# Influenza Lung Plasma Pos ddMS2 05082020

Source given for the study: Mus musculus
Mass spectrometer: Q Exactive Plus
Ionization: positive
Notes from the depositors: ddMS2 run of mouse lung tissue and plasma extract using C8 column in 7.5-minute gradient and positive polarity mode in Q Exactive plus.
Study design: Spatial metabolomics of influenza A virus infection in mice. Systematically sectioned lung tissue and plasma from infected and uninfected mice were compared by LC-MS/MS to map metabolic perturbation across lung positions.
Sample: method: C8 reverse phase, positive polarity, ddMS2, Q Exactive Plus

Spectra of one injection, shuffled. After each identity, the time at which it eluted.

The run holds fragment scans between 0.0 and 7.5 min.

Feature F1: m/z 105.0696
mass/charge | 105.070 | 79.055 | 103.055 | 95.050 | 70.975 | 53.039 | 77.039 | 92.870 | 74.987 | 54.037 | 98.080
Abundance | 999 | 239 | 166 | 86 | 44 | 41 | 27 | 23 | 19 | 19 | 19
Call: Assigned ions: 79.055 C6H7+, 77.039 C6H5+, 53.039 C4H5+. The ion is C8H9+. Possibly formed in the source. RT = 155 s

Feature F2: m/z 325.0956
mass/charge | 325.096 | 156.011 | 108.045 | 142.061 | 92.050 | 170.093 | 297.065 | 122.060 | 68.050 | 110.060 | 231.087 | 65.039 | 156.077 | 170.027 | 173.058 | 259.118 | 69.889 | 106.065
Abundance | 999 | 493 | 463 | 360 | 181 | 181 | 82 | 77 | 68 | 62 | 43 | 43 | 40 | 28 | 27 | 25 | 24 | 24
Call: Fragments: 156.011 C6H6NO2S+, 108.045 C6H6NO+. Level 3: related to the [M+H]+ ion of sulfacytine, CCn1ccc(NS(=O)(=O)c2ccc(N)cc2)nc1=O, with +CH2O (+30.0106 Da). Ion C13H17N4O4S+, neutral C13H16N4O4S. The link is tentative. RT = 157 s

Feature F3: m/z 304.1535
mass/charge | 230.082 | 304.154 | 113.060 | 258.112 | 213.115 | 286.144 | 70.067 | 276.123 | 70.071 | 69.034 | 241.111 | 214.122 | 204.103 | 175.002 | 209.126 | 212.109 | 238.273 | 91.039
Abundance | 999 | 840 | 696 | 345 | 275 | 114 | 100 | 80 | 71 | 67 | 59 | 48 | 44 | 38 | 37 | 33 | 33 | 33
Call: Fragments: 286.144 C17H20NO3+, 230.082 C13H12NO3+, 204.103 C12H14NO2+, 113.060 C6H9O2+, 69.034 C4H5O+. C17H22NO4+; most likely C17H21NO4 as [M+H]+. No structure assigned. RT = 151 s

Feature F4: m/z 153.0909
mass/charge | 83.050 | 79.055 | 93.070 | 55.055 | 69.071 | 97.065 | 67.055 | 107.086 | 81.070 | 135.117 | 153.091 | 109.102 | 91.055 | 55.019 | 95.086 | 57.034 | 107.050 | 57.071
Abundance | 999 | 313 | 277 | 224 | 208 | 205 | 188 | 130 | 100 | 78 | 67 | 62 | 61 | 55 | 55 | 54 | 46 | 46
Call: Main product ions: 93.070 C7H9+, 83.050 C5H7O+, 79.055 C6H7+. The ion is C9H13O2+. RT = 11 s

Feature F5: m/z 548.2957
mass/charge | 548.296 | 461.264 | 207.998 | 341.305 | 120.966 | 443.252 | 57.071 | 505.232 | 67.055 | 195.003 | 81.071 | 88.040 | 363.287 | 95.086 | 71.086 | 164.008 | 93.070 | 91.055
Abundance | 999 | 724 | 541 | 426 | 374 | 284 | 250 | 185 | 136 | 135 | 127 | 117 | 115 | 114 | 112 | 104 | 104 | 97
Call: Lipid LPS 18:0 (C24H48NO9P, [M+Na]+); chains and positions are not fixed. RT = 173 s

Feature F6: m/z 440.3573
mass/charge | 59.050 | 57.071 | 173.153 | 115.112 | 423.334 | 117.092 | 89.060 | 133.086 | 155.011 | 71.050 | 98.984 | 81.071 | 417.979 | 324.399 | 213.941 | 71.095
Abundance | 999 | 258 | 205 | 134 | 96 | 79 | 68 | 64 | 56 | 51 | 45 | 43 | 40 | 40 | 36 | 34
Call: Main product ions: 423.334 C22H47O7+, 173.153 C10H21O2+, 117.092 C6H13O2+, 115.112 C7H15O+, 59.050 C3H7O+, 57.071 C4H9+. C22H50NO7+; most likely C22H46O7 as [M+NH4]+. No structure assigned. Likely class: Organooxygen compounds. RT = 179 s.
Candidates for C22H46O7 [M+NH4]+, with the chance of each: 0.44 CCCCOCC(C)OCC(C)OCC(C)OCC(C)OCC(C)OCC(C)O | 0.14 CCCCOC(C)COC(C)COC(C)COC(C)COC(C)COC(C)CO | 0.05 CC(C)COC(C)COC(C)COC(C)COC(C)COC(C)COC(C)CO | 0.37 something else

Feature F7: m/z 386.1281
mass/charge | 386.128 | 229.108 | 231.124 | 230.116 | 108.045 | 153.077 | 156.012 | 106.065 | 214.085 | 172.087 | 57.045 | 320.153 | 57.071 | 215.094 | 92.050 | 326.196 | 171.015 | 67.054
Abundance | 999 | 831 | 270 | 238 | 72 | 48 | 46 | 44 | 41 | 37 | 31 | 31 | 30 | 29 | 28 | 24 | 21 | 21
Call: Main product ions: 231.124 C12H15N4O+, 229.108 C12H13N4O+. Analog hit: Sulfapyrazole | Cc1cc(NS(=O)(=O)c2ccc(N)cc2)n(-c2ccccc2)n1 | [M+H]+ | delta +57.0215 | +C2H3NO. Likely C18H19N5O3S, observed as [M+H]+. Treat the relationship as a lead only. RT = 161 s

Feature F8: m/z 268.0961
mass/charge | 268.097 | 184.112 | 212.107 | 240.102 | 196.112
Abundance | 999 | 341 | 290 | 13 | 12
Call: The ion is C16H14NO3+. Likely class: Coumarins and derivatives. RT = 168 s

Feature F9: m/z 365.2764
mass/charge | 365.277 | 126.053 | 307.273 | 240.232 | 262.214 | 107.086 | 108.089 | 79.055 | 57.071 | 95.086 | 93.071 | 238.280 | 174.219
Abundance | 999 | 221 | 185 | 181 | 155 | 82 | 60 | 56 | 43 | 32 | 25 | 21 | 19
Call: Assigned ions: 307.273 C17H36N2NaO+, 126.053 C4H9NNaO2+, 107.086 C8H11+, 79.055 C6H7+. [M+Na]+ of C19H38N2O3: Lauramidopropyl betaine, CCCCCCCCCCCC(=O)NCCC[N+](C)(C)CC(=O)[O-], or an isomer much like it. Likely class: Carboxylic acids and derivatives. RT = 162 s.
Candidates for C19H38N2O3 [M+Na]+, with the chance of each: 0.90 Lauramidopropyl betaine, CCCCCCCCCCCC(=O)NCCC[N+](C)(C)CC(=O)[O-] | 0.10 something else

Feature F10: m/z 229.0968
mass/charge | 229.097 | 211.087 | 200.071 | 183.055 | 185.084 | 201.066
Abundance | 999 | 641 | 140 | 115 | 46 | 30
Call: Assigned ions: 211.087 C13H11N2O+, 200.071 C12H10NO2+, 183.055 C11H7N2O+. C13H13N2O2+; most likely C13H12N2O2 as [M+H]+. No structure assigned. RT = 128 s.
Candidates for C13H12N2O2 [M+H]+, with the chance of each: 0.50 O=c1c(C=NO)cc2cccc3c2n1CCC3 | 0.04 O=c1cc(C=NO)c2cccc3c2n1CCC3 | 0.46 something else

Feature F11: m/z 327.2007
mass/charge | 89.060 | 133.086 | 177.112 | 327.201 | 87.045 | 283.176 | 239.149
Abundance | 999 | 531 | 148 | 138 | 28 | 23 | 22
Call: Assigned ions: 177.112 C8H17O4+, 133.086 C6H13O3+, 89.060 C4H9O2+. The ion is C14H31O8+. Likely class: Organooxygen compounds. RT = 131 s

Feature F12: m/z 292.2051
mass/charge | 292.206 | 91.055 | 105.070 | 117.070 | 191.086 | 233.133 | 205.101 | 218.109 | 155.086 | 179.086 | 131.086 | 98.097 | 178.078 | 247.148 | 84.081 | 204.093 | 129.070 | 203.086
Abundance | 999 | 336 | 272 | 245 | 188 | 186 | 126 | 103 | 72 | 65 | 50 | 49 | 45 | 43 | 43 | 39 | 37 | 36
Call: Peaks explained: 117.070 C9H9+, 105.070 C8H9+, 91.055 C7H7+. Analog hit: Maprotiline | CNCCCC12CCC(c3ccccc31)c1ccccc12 | [M+H]+ | delta +14.0157 | +CH2. Likely C21H25N, observed as [M+H]+. Most simply one more CH2 (methylated form or homolog), position undetermined. RT = 158 s

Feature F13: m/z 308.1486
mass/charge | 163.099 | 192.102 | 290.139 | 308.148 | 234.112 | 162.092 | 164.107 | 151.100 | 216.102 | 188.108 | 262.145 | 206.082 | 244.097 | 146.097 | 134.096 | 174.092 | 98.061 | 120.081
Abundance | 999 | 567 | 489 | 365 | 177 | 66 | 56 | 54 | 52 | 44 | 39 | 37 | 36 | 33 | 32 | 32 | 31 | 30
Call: Fragment formulas: 290.139 C16H20NO4+, 192.102 C11H14NO2+, 162.092 C10H12NO+. The ion is C16H22NO5+. RT = 129 s

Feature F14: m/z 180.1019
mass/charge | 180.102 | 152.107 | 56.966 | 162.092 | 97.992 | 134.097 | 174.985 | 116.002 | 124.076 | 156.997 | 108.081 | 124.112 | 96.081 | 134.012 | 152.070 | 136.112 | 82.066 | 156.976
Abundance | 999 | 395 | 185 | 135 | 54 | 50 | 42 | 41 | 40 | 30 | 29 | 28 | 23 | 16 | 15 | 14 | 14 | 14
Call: Peaks explained: 162.092 C10H12NO+, 152.107 C9H14NO+. The ion is C10H14NO2+. RT = 133 s

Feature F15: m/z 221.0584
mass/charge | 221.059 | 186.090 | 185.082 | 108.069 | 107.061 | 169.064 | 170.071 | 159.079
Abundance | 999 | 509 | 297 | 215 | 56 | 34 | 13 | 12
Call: Assigned ions: 185.082 C10H9N4+, 107.061 C6H7N2+. C10H10ClN4+; most likely C10H9ClN4 as [M+H]+. No structure assigned. RT = 145 s.
Candidates for C10H9ClN4 [M+H]+, with the chance of each: 0.15 4-N-(6-chloropyridazin-3-yl)benzene-1,4-diamine, Nc1ccc(Nc2ccc(Cl)nn2)cc1 | 0.04 4-N-(5-chloropyrimidin-2-yl)benzene-1,4-diamine, Nc1ccc(Nc2ncc(Cl)cn2)cc1 | 0.03 Nc1ccc(Nc2nccc(Cl)n2)cc1 (in silico) | 0.78 something else

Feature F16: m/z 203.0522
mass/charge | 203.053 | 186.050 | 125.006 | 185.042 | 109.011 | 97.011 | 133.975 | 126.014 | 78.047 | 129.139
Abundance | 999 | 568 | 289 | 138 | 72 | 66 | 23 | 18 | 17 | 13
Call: Main product ions: 185.042 C12H9S+, 125.006 C6H5OS+, 109.011 C6H5S+, 97.011 C5H5S+. Putatively Diphenylsulfoxide (C12H10OS, [M+H]+): c1cccc(S(=O)c2ccccc2)c1. Class: Benzenoids > Benzene and substituted derivatives. RT = 159 s

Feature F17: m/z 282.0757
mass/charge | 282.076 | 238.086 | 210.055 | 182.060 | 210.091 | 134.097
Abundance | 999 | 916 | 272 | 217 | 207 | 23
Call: Fragments: 238.086 C15H12NO2+, 210.091 C14H12NO+, 210.055 C13H8NO2+, 182.060 C12H8NO+. The ion is C16H12NO4+. RT = 31 s

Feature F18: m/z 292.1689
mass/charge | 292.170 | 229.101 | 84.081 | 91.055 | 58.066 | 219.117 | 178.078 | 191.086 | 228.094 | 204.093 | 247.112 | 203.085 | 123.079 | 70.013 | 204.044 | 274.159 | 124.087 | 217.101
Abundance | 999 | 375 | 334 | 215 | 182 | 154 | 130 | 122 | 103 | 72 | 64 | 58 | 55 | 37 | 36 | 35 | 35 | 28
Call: Peaks explained: 229.101 C18H13+, 84.081 C5H10N+. C20H22NO+; most likely C20H21NO as [M+H]+. No structure assigned. Likely class: Dibenzocycloheptenes. RT = 149 s.
Candidates for C20H21NO [M+H]+, with the chance of each: 0.24 CN(C)CCC=C1c2ccccc2C2OC2c2ccccc21 | 0.14 CN(C)CCC=C1c2ccccc2CC(=O)c2ccccc21 (in silico) | 0.62 something else

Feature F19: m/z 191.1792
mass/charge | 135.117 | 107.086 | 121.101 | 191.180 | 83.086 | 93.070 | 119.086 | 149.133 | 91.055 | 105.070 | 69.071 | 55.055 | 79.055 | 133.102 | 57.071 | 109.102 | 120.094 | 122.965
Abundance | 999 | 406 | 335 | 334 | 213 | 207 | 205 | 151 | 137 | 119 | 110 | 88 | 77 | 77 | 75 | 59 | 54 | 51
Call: Assigned ions: 135.117 C10H15+, 121.101 C9H13+, 107.086 C8H11+. The ion is C14H23+. RT = 173 s

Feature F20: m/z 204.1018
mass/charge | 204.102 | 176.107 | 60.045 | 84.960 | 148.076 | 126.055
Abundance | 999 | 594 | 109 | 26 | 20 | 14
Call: Fragments: 176.107 C11H14NO+, 60.045 C2H6NO+. The ion is C12H14NO2+. RT = 87 s

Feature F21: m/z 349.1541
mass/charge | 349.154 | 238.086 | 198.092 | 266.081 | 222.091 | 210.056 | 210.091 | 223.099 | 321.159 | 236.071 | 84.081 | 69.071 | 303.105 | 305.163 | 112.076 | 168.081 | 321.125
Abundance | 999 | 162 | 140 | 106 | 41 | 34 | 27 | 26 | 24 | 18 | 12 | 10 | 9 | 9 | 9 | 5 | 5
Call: Main product ions: 266.081 C16H12NO3+, 238.086 C15H12NO2+, 222.091 C15H12NO+, 198.092 C13H12NO+. Ion formula probably C21H21N2O3+. RT = 137 s

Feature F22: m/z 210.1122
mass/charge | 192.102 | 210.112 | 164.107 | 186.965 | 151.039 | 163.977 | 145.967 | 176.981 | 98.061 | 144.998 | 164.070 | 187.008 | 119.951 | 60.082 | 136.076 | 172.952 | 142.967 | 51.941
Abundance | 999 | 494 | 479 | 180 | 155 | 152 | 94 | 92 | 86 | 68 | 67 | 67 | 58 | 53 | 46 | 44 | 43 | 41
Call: Assigned ions: 192.102 C11H14NO2+, 164.107 C10H14NO+. The ion is C11H16NO3+. RT = 18 s

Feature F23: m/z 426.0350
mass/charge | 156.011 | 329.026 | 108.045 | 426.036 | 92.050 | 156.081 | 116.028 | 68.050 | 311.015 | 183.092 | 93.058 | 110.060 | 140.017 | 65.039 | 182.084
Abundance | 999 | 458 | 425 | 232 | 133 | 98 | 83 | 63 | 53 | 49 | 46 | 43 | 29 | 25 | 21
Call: Main product ions: 156.081 C11H10N+, 156.011 C6H6NO2S+, 116.028 C3H6N3S+, 108.045 C6H6NO+, 92.050 C6H6N+, 68.050 C4H6N+. C15H16N5O4S3+; most likely C15H15N5O4S3 as [M+H]+. No structure assigned. Likely class: Benzene and substituted derivatives. RT = 150 s.
Candidates for C15H15N5O4S3 [M+H]+, with the chance of each: 0.22 Cc1nnc(NS(=O)(=O)c2ccc(NS(=O)(=O)c3ccc(N)cc3)cc2)s1 (in silico) | 0.78 something else

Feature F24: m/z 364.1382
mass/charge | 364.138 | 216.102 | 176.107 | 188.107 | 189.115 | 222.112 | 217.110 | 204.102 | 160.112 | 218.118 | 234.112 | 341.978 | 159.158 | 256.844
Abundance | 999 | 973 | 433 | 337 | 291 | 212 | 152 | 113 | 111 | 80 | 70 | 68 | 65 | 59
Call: Ion formula probably C18H22NO7+. Another ion of the same compound would help confirm this. RT = 150 s
